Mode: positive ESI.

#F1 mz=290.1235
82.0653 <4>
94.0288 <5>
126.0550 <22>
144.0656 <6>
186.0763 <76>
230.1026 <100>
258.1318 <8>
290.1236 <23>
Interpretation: Composition C12H20NO7+; not identified further. Observed at 218 s.
Peaks:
- 290.1236: precursor
- 230.1026: C10H16NO5+ (loss of C2H4O2)
- 186.0763: C8H12NO4+ (loss of C4H8O3)
- 144.0656: C6H10NO3+ (loss of C6H10O4)
- 126.0550: C6H8NO2+ (loss of C6H12O5)
- 94.0288: C5H4NO+ (loss of C7H16O6)
- 82.0653: C5H8N+

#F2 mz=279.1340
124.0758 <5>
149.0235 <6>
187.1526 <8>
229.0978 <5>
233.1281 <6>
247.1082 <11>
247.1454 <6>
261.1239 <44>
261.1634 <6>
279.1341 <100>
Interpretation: Composition C14H19N2O4+; not identified further. Observed at 215 s.
Peaks:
- 279.1341: precursor
- 261.1239: C14H17N2O3+ (loss of H2O)
- 247.1082: C13H15N2O3+ (loss of CH4O)
- 233.1281: C13H17N2O2+ (loss of CH2O2)
- 229.0978: C13H13N2O2+ (loss of CH6O2)
- 149.0235: C8H5O3+ (loss of C6H14N2O)
- 124.0758: C7H10NO+ (loss of C7H9NO3)

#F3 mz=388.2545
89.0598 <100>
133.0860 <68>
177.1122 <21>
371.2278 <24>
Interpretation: Octaethylene glycol, OCCOCCOCCOCCOCCOCCOCCOCCO; C16H34O9, [M+NH4]+. No standard was run. Class: Organooxygen compounds. Observed at 215 s.
Peaks:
- 371.2278: C16H35O9+ (loss of NH3)
- 177.1122: C8H17O4+ (piece *CCOCCOCCOCCO)
- 133.0860: C6H13O3+ (piece *CCOCCOCCO)
- 89.0598: C4H9O2+ (piece *CCOCCO)
Ranked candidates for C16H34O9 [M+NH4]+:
- Octaethylene glycol, OCCOCCOCCOCCOCCOCCOCCOCCO, p=0.91
- none of these, p=0.09

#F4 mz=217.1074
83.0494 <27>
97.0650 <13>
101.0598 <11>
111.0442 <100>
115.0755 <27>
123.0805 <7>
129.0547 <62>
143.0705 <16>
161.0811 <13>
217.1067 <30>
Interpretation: Composition C10H17O5+; not identified further. Observed at 213 s.
Peaks:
- 217.1067: precursor
- 161.0811: C7H13O4+ (loss of C3H4O)
- 143.0705: C7H11O3+ (loss of C3H6O2)
- 129.0547: C6H9O3+ (loss of C4H8O2)
- 123.0805: C8H11O+ (loss of C2H6O4)
- 115.0755: C6H11O2+ (loss of C4H6O3)
- 111.0442: C6H7O2+ (loss of C4H10O3)
- 101.0598: C5H9O2+ (loss of C5H8O3)
- 97.0650: C6H9O+ (loss of C4H8O4)
- 83.0494: C5H7O+ (loss of C5H10O4)

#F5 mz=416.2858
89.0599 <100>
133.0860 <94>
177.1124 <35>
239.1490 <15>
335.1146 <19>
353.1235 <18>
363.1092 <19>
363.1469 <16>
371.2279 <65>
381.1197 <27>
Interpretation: Likely formula C18H38O9 ([M+NH4]+, ion C18H42NO9+). Class: Organooxygen compounds. Observed at 216 s.
Peaks:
- 371.2279: C16H35O9+ (loss of C2H7N)
- 239.1490: C10H23O6+ (loss of C8H19NO3)
- 177.1124: C8H17O4+
- 133.0860: C6H13O3+
- 89.0599: C4H9O2+

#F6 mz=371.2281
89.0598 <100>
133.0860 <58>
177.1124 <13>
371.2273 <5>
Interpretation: Octaethylene glycol, OCCOCCOCCOCCOCCOCCOCCOCCO; C16H34O9, [M+H]+. No standard was run. Class: Organooxygen compounds. Observed at 216 s.
Peaks:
- 371.2273: precursor
- 177.1124: C8H17O4+ (piece *CCOCCOCCOCCO)
- 133.0860: C6H13O3+ (piece *CCOCCOCCO)
- 89.0598: C4H9O2+ (piece *CCOCCO)
Ranked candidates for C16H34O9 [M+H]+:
- Octaethylene glycol, OCCOCCOCCOCCOCCOCCOCCOCCO, p=0.92
- none of these, p=0.08

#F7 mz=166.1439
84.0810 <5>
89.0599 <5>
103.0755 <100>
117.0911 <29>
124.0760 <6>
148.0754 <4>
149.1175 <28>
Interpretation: Likely formula C7H16O3 ([M+NH4]+, ion C7H20NO3+). Observed at 216 s.
Peaks:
- 149.1175: C7H17O3+ (loss of NH3)
- 117.0911: C6H13O2+ (loss of CH7NO)
- 103.0755: C5H11O2+ (loss of C2H9NO)
- 89.0599: C4H9O2+ (loss of C3H11NO)
Ranked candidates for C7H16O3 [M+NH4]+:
- 1-ethoxy-2-(2-methoxyethoxy)ethane, CCOCCOCCOC, p=0.07
- 1-ethoxy-2,3-dimethoxypropane, CCOCC(COC)OC, p=0.03
- none of these, p=0.90

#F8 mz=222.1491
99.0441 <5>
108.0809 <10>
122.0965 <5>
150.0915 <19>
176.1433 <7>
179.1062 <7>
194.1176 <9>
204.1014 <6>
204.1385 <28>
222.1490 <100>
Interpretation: Composition C13H20NO2+; not identified further. Observed at 217 s.
Peaks:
- 222.1490: precursor
- 204.1385: C13H18NO+ (loss of H2O)
- 194.1176: C11H16NO2+ (loss of C2H4)
- 179.1062: C11H15O2+ (loss of C2H5N)
- 176.1433: C12H18N+ (loss of CH2O2)
- 150.0915: C9H12NO+ (loss of C4H8O)
- 122.0965: C8H12N+ (loss of C5H8O2)
- 108.0809: C7H10N+ (loss of C6H10O2)
- 99.0441: C5H7O2+ (loss of C8H13N)

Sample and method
Source given for the study: environmental samples
Mass spectrometer: Q Exactive
Run details: extract: solid-phase extraction (PPL); material: reef seawater dissolved organic matter (PPL extract); setting: coral reef, Moorea
Data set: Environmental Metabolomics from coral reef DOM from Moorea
